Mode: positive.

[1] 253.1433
91.054;6 C7H7+
105.070;12 C8H9+
117.070;2
119.086;23 C9H11+
129.070;8 C10H9+
133.065;2
133.101;13 C10H13+
143.086;9 C11H11+
145.064;4
147.080;65 C10H11O+
151.076;3
161.060;3
161.096;73 C11H13O+ (loss of C3H8O3)
171.081;8 C12H11O+ (loss of C2H10O3)
179.107;18 C11H15O2+ (loss of C3H6O2)
189.091;100 C12H13O2+ (loss of C2H8O2)
193.086;4
193.122;15 C12H17O2+ (loss of C2H4O2)
203.106;3
207.102;2
221.117;46 C13H17O3+ (loss of CH4O)
235.132;2
Annotation: The ion is C14H21O4+. Estimated probability 1.00. It comes off at 7.1 min.

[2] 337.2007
97.028;33 C5H5O2+
123.080;3
129.055;6 C6H9O3+
133.101;2
151.075;35 C9H11O2+
161.096;3
171.117;2
173.132;2
175.112;6 C12H15O+
179.070;4 C10H11O3+
189.127;11 C13H17O+
191.143;5 C13H19O+
207.138;17 C13H19O2+
213.127;2
217.122;5 C14H17O2+
231.102;2
235.133;100 C14H19O3+
249.112;3
287.163;3
305.174;10 C18H25O4+ (loss of CH4O)
319.190;4 C19H27O4+ (loss of H2O)
337.201;86 precursor
Annotation: The ion is C19H29O5+. Estimated probability 1.00. It comes off at 7.1 min.

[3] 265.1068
117.070;20 C9H9+
131.085;30 C10H11+
133.065;14 C9H9O+
135.080;17 C9H11O+
145.065;44 C10H9O+
159.080;64 C11H11O+
159.117;13 C12H15+
161.059;14 C10H9O2+
163.075;41 C10H11O2+
169.065;17 C12H9O+ (loss of C2H8O4)
177.091;47 C11H13O2+ (loss of C3H4O3)
187.075;64 C12H11O2+ (loss of C2H6O3)
187.112;15 C13H15O+ (loss of CH2O4)
189.055;16 C11H9O3+ (loss of C3H8O2)
191.070;27 C11H11O3+ (loss of C3H6O2)
191.107;17 C12H15O2+ (loss of C2H2O3)
193.086;15 C11H13O3+ (loss of C3H4O2)
205.086;100 C12H13O3+ (loss of C2H4O2)
205.122;17
215.070;18 C13H11O3+ (loss of CH6O2)
219.102;54 C13H15O3+ (loss of CH2O2)
221.081;31 C12H13O4+ (loss of C2H4O)
223.096;22 C12H15O4+ (loss of C2H2O)
233.081;44 C13H13O4+ (loss of CH4O)
237.112;14 C13H17O4+ (loss of CO)
247.097;22 C14H15O4+ (loss of H2O)
247.132;19
265.107;23 precursor
Annotation: The ion is C14H17O5+. Estimated probability 0.99. It comes off at 7.2 min.

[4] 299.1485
105.070;6 C8H9+
119.086;11 C9H11+
129.070;8 C10H9+
133.101;7 C10H13+
143.085;9 C11H11+
145.101;3
147.080;27 C10H11O+
161.096;42 C11H13O+
165.091;3
171.080;12 C12H11O+
173.096;5 C12H13O+
175.075;6
179.107;15 C11H15O2+
185.096;6 C13H13O+
189.091;100 C12H13O2+
191.107;4 C12H15O2+
193.122;17 C12H17O2+
203.107;7 C13H15O2+ (loss of C2H8O4)
207.102;24 C12H15O3+ (loss of C3H8O3)
217.086;19 C13H13O3+ (loss of C2H10O3)
221.073;10
221.117;65 C13H17O3+ (loss of C2H6O3)
231.101;6 C14H15O3+ (loss of CH8O3)
235.096;11 C13H15O4+ (loss of C2H8O2)
239.127;10 C13H19O4+ (loss of C2H4O2)
249.112;20 C14H17O4+ (loss of CH6O2)
267.078;4
267.122;5 C14H19O5+ (loss of CH4O)
Annotation: The ion is C15H23O6+. Estimated probability 1.00. It comes off at 7.2 min.

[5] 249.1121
105.070;21 C8H9+
119.086;30 C9H11+
129.070;26 C10H9+
133.101;28 C10H13+
135.080;23 C9H11O+
137.096;28 C9H13O+
143.086;32 C11H11+
145.101;25 C11H13+
147.080;76 C10H11O+
147.117;21 C11H15+
149.096;26 C10H13O+
157.101;20 C12H13+ (loss of C2H4O4)
159.080;23 C11H11O+ (loss of C3H6O3)
161.096;63 C11H13O+ (loss of C3H4O3)
171.080;29 C12H11O+ (loss of C2H6O3)
171.117;29 C13H15+ (loss of CH2O4)
175.075;29 C11H11O2+ (loss of C3H6O2)
175.112;25 C12H15O+ (loss of C2H2O3)
189.091;100 C12H13O2+ (loss of C2H4O2)
189.127;59
203.106;30 C13H15O2+ (loss of CH2O2)
203.143;25
217.086;53 C13H13O3+ (loss of CH4O)
217.122;44
221.117;21 C13H17O3+ (loss of CO)
231.102;23 C14H15O3+ (loss of H2O)
231.137;43
249.112;56 precursor
Annotation: The ion is C14H17O4+. Estimated probability 1.00. It comes off at 7.2 min.

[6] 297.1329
107.085;10 C8H11+
114.128;23
117.070;10 C9H9+
129.055;12 C6H9O3+
131.085;14 C10H11+
135.080;16 C9H11O+
145.065;22 C10H9O+
149.060;13 C9H9O2+
149.096;11 C10H13O+
159.080;43 C11H11O+
163.075;40 C10H11O2+
173.060;12
177.091;32 C11H13O2+
187.075;35 C12H11O2+
191.070;42 C11H11O3+
191.107;18 C12H15O2+
195.101;20 C11H15O3+
205.086;60 C12H13O3+ (loss of C3H8O3)
209.081;9 C11H13O4+ (loss of C4H8O2)
215.070;13 C13H11O3+ (loss of C2H10O3)
219.102;45 C13H15O3+ (loss of C2H6O3)
221.081;22 C12H13O4+ (loss of C3H8O2)
223.097;100 C12H15O4+ (loss of C3H6O2)
233.081;25 C13H13O4+ (loss of C2H8O2)
237.111;25 C13H17O4+ (loss of C2H4O2)
247.097;38 C14H15O4+ (loss of CH6O2)
252.268;17
265.107;51 C14H17O5+ (loss of CH4O)
Annotation: Ion C15H21O6+, likely [M+H]+ of C15H20O6; structure open. Estimated probability 0.87. It comes off at 7.2 min.

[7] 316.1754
119.085;12 C9H11+
133.101;10 C10H13+
143.085;9 C11H11+
147.080;22 C10H11O+
161.096;48 C11H13O+
171.080;13 C12H11O+
174.099;8
175.075;11
179.106;16 C11H15O2+
189.091;96 C12H13O2+
193.122;37 C12H17O2+
203.107;17 C13H15O2+
207.101;35 C12H15O3+
217.086;42 C13H13O3+ (loss of C2H13NO3)
221.117;100 C13H17O3+ (loss of C2H9NO3)
225.112;13 C12H17O4+ (loss of C3H9NO2)
231.102;8 C14H15O3+ (loss of CH11NO3)
235.096;21 C13H15O4+ (loss of C2H11NO2)
239.128;25 C13H19O4+ (loss of C2H7NO2)
242.101;10
249.112;54 C14H17O4+ (loss of CH9NO2)
256.116;29
263.127;8 C15H19O4+ (loss of 2 H2O + NH3)
267.122;25 C14H19O5+ (loss of CH7NO)
281.138;35 C15H21O5+ (loss of H2O + NH3)
284.111;22
285.133;70 C14H21O6+ (loss of CH5N)
299.148;25 C15H23O6+ (loss of NH3)
Annotation: Ion C15H26NO6+, likely [M+NH4]+ of C15H22O6; structure open. Estimated probability 0.97. It comes off at 7.2 min.

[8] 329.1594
131.085;6 C10H11+
135.080;7 C9H11O+
145.065;13 C10H9O+
147.081;4 C10H11O+
149.060;7 C9H9O2+
159.080;19 C11H11O+
163.075;15 C10H11O2+
173.060;9 C11H9O2+
177.091;13 C11H13O2+
187.075;28
187.112;6 C13H15O+
191.070;27
191.107;6 C12H15O2+
195.101;9 C11H15O3+
205.086;34
209.081;8 C11H13O4+
215.070;15 C13H11O3+
219.102;26 C13H15O3+
221.081;14
223.097;71 C12H15O4+
233.081;30 C13H13O4+ (loss of C3H12O3)
237.112;13 C13H17O4+ (loss of C3H8O3)
247.096;38 C14H15O4+ (loss of C2H10O3)
251.127;8 C14H19O4+ (loss of C2H6O3)
265.107;100 C14H17O5+ (loss of C2H8O2)
279.122;10 C15H19O5+ (loss of CH6O2)
283.117;6 C14H19O6+ (loss of C2H6O)
297.132;7
Annotation: Ion C16H25O7+, likely [M+H]+ of C16H24O7; structure open. Estimated probability 0.96. It comes off at 7.2 min.

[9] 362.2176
143.085;8 C11H11+
147.080;5 C10H11O+
157.101;8 C12H13+
161.096;10 C11H13O+
171.080;29 C12H11O+
175.111;5 C12H15O+
177.091;7 C11H13O2+
185.096;28 C13H13O+
189.091;33 C12H13O2+
203.071;9
203.106;75
213.091;11
217.122;17 C14H17O2+
221.117;43
231.101;67 C14H15O3+
235.097;6
235.133;15 C14H19O3+
245.117;19 C15H17O3+
249.076;8
249.112;11 C14H17O4+
253.143;20 C14H21O4+
263.092;12
263.127;100 C15H19O4+ (loss of C2H13NO3)
267.159;6 C15H23O4+ (loss of C2H9NO3)
277.143;25 C16H21O4+ (loss of CH11NO3)
281.102;6
295.153;28 C16H23O5+ (loss of CH9NO2)
313.128;6
Annotation: Ion C17H32NO7+, likely [M+NH4]+ of C17H28O7; structure open. Estimated probability 0.96. It comes off at 7.2 min.

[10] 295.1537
105.070;7 C8H9+
129.070;10 C10H9+
133.065;13 C9H9O+
133.101;5 C10H13+
143.086;21 C11H11+
147.080;8 C10H11O+
157.101;21 C12H13+
159.080;7 C11H11O+
161.060;8 C10H9O2+
161.096;15 C11H13O+
171.080;23
175.075;10 C11H11O2+
175.112;11 C12H15O+
185.096;33 C13H13O+
189.091;25 C12H13O2+
203.071;9
203.107;100 C13H15O2+ (loss of C3H8O3)
213.091;13 C14H13O2+ (loss of C2H10O3)
217.122;17 C14H17O2+ (loss of C2H6O3)
221.117;12 C13H17O3+ (loss of C3H6O2)
231.102;61 C14H15O3+ (loss of C2H8O2)
235.097;5 C13H15O4+ (loss of C3H8O)
235.133;16 C14H19O3+ (loss of C2H4O2)
245.117;11 C15H17O3+ (loss of CH6O2)
249.112;12 C14H17O4+ (loss of C2H6O)
263.127;35 C15H19O4+ (loss of CH4O)
277.143;7 C16H21O4+ (loss of H2O)
295.153;5 precursor
Annotation: The ion is C16H23O5+. Estimated probability 1.00. It comes off at 7.2 min.

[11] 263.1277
105.070;12 C8H9+
119.086;5 C9H11+
129.070;18 C10H9+
131.086;5 C10H11+
133.065;20 C9H9O+
143.085;32 C11H11+
147.080;10 C10H11O+
157.065;5 C11H9O+
157.101;26 C12H13+
159.081;12 C11H11O+
161.060;10 C10H9O2+
161.096;20 C11H13O+
171.080;22 C12H11O+ (loss of C3H8O3)
175.075;9 C11H11O2+ (loss of C4H8O2)
175.112;14 C12H15O+ (loss of C3H4O3)
179.070;11 C10H11O3+ (loss of C5H8O)
185.096;38 C13H13O+ (loss of C2H6O3)
189.091;34 C12H13O2+ (loss of C3H6O2)
203.070;6 C12H11O3+ (loss of C3H8O)
203.107;100 C13H15O2+ (loss of C2H4O2)
213.091;16 C14H13O2+ (loss of CH6O2)
217.123;16 C14H17O2+ (loss of CH2O2)
221.117;7 C13H17O3+ (loss of C2H2O)
231.102;74 C14H15O3+ (loss of CH4O)
235.132;10 C14H19O3+ (loss of CO)
245.117;12 C15H17O3+ (loss of H2O)
249.112;6 C14H17O4+ (loss of CH2)
263.128;31 precursor
Annotation: The ion is C15H19O4+. Estimated probability 1.00. It comes off at 7.2 min.

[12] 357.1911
159.117;5 C12H15+
167.085;8 C13H11+
169.101;55 C13H13+
171.117;6 C13H15+
183.117;16 C14H15+
185.096;7 C13H13O+
187.112;35 C13H15O+
193.101;11 C15H13+
195.117;7 C15H15+
201.091;6
201.127;22
203.107;27
211.112;41 C15H15O+
213.127;5 C15H17O+
215.107;12
219.138;15 C14H19O2+
229.122;100 C15H17O2+
233.153;7 C15H21O2+
239.107;13 C16H15O2+
243.138;15 C16H19O2+
247.133;28 C15H19O3+
257.117;44 C16H17O3+
261.148;61 C16H21O3+ (loss of C2H8O4)
271.132;7 C17H19O3+ (loss of CH10O4)
275.127;30 C16H19O4+ (loss of C2H10O3)
279.159;8 C16H23O4+ (loss of C2H6O3)
289.143;31 C17H21O4+ (loss of CH8O3)
307.153;11 C17H23O5+ (loss of CH6O2)
Annotation: Ion C18H29O7+, likely [M+H]+ of C18H28O7; structure open. Estimated probability 0.99. It comes off at 7.2 min.

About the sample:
Source given for the study: environmental samples
MS platform: Q Exactive
Method: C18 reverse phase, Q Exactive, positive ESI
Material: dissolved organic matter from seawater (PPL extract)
Extract: solid phase extraction (PPL), methanol
Dataset: Lab ETNP 2017 and 2018
Tags: DOM, marine metabolomes
Accession: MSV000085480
